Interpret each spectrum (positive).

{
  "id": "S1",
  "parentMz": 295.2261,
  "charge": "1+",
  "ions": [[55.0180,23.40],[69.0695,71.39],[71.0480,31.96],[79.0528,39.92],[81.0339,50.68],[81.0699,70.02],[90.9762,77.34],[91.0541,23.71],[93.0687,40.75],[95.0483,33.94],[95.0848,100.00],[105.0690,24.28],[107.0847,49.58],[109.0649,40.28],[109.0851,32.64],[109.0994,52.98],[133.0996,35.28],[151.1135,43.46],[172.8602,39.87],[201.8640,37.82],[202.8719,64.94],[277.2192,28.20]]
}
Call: Composition C18H31O3+; not identified further. Estimated probability 1.00.
Fragment ions: m/z 55.0180 C3H3O+; m/z 69.0695 C5H9+; m/z 71.0480 C4H7O+; m/z 81.0339 C5H5O+; m/z 81.0699 C6H9+; m/z 91.0541 C7H7+; m/z 93.0687 C7H9+; m/z 95.0483 C6H7O+; m/z 95.0848 C7H11+; m/z 105.0690 C8H9+; m/z 107.0847 C8H11+; m/z 109.0649 C7H9O+

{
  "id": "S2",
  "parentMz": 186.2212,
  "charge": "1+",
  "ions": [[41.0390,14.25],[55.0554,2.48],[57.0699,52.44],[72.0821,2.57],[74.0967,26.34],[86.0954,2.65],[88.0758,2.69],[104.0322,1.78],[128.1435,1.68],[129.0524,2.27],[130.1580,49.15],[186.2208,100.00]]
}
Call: Composition C12H28N+; not identified further. Likely class: Organonitrogen compounds. Estimated probability 1.00.
Fragment ions: m/z 41.0390 C3H5+; m/z 57.0699 C4H9+; m/z 74.0967 C4H12N+; m/z 86.0954 C5H12N+; m/z 130.1580 C8H20N+ loss of C4H8; m/z 186.2208 precursor

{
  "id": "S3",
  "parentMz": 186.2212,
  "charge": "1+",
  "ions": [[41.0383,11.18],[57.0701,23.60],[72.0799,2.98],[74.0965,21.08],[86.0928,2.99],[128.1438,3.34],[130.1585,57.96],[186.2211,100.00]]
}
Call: Composition C12H28N+; not identified further. Likely class: Organonitrogen compounds. Estimated probability 1.00.
Fragment ions: m/z 41.0383 C3H5+; m/z 57.0701 C4H9+; m/z 72.0799 C4H10N+; m/z 74.0965 C4H12N+; m/z 128.1438 C8H18N+ loss of C4H10; m/z 130.1585 C8H20N+ loss of C4H8; m/z 186.2211 precursor

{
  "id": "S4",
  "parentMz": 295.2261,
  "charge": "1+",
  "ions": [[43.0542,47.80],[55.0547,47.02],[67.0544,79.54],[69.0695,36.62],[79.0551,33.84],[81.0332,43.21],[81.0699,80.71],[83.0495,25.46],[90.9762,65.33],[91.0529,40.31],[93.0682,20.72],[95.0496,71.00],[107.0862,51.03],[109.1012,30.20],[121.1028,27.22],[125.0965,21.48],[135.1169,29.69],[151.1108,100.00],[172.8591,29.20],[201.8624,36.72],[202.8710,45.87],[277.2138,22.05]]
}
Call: Composition C18H31O3+; not identified further. Likely class: Fatty Acyls. Estimated probability 1.00.
Fragment ions: m/z 43.0542 C3H7+; m/z 55.0547 C4H7+; m/z 67.0544 C5H7+; m/z 69.0695 C5H9+; m/z 81.0332 C5H5O+; m/z 81.0699 C6H9+; m/z 83.0495 C5H7O+; m/z 95.0496 C6H7O+; m/z 107.0862 C8H11+; m/z 109.1012 C8H13+; m/z 125.0965 C8H13O+; m/z 135.1169 C10H15+; m/z 151.1108 C10H15O+

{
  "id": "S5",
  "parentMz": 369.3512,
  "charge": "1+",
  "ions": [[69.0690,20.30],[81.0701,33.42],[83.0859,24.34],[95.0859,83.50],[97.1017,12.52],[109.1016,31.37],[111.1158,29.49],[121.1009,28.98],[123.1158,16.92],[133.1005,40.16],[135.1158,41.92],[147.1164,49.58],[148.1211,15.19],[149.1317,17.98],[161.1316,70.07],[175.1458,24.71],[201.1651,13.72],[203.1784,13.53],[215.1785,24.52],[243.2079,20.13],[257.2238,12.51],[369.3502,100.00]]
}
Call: Composition C27H45+; not identified further. Likely class: Steroids and steroid derivatives. Estimated probability 1.00.
Fragment ions: m/z 69.0690 C5H9+; m/z 81.0701 C6H9+; m/z 83.0859 C6H11+; m/z 95.0859 C7H11+; m/z 97.1017 C7H13+; m/z 109.1016 C8H13+; m/z 111.1158 C8H15+; m/z 121.1009 C9H13+; m/z 123.1158 C9H15+; m/z 133.1005 C10H13+; m/z 135.1158 C10H15+; m/z 147.1164 C11H15+; m/z 149.1317 C11H17+; m/z 161.1316 C12H17+; m/z 203.1784 C15H23+; m/z 215.1785 C16H23+; m/z 369.3502 precursor

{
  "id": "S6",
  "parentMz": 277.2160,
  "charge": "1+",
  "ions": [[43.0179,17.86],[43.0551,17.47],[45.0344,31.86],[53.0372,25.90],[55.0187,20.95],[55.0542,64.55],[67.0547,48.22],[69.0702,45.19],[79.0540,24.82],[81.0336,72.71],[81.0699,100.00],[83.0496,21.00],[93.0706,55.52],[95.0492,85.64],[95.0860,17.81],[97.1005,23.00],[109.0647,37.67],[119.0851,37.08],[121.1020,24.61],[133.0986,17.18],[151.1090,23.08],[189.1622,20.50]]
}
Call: Composition C18H29O2+; not identified further. Estimated probability 1.00.
Fragment ions: m/z 43.0179 C2H3O+; m/z 43.0551 C3H7+; m/z 55.0542 C4H7+; m/z 67.0547 C5H7+; m/z 69.0702 C5H9+; m/z 79.0540 C6H7+; m/z 81.0336 C5H5O+; m/z 81.0699 C6H9+; m/z 83.0496 C5H7O+; m/z 93.0706 C7H9+; m/z 95.0492 C6H7O+; m/z 95.0860 C7H11+; m/z 97.1005 C7H13+; m/z 109.0647 C7H9O+; m/z 119.0851 C9H11+

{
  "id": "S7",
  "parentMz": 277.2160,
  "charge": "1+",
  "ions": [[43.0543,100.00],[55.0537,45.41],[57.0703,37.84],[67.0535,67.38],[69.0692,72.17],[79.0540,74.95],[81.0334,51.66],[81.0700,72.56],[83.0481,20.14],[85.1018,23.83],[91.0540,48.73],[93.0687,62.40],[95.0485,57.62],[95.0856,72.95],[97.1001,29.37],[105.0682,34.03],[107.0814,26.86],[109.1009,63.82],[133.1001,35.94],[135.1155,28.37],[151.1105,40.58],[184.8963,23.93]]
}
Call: Composition C18H29O2+; not identified further. Estimated probability 1.00.
Fragment ions: m/z 43.0543 C3H7+; m/z 55.0537 C4H7+; m/z 57.0703 C4H9+; m/z 67.0535 C5H7+; m/z 69.0692 C5H9+; m/z 79.0540 C6H7+; m/z 81.0334 C5H5O+; m/z 81.0700 C6H9+; m/z 83.0481 C5H7O+; m/z 85.1018 C6H13+; m/z 91.0540 C7H7+; m/z 93.0687 C7H9+; m/z 95.0485 C6H7O+; m/z 95.0856 C7H11+; m/z 97.1001 C7H13+; m/z 109.1009 C8H13+; m/z 133.1001 C10H13+; m/z 151.1105 C10H15O+

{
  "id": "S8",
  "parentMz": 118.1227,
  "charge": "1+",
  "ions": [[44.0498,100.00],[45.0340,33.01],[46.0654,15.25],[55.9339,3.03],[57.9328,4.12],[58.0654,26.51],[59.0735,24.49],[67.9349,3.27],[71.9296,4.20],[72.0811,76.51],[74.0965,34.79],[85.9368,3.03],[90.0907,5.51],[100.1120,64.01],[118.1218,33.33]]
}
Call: [M+H]+ of N,N-Diethylethanolamine (C6H15NO); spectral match. CCN(CC)CCO. Class: Organonitrogen compounds. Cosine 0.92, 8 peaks.
Fragment ions: m/z 44.0498 C2H6N+ loss of C4H10O; m/z 45.0340 C2H5O+ loss of C4H11N; m/z 46.0654 C2H8N+ loss of C4H8O; m/z 58.0654 C3H8N+ loss of C3H8O; m/z 72.0811 C4H10N+ loss of C2H6O; m/z 74.0965 C4H12N+ loss of C2H4O; m/z 100.1120 C6H14N+ loss of H2O; m/z 118.1218 precursor

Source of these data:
Source: Homo sapiens
MS platform: 6545 Q-TOF LC/MS
Dataset: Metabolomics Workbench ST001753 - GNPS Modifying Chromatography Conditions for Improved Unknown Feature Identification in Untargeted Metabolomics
Keywords: GNPS
Repository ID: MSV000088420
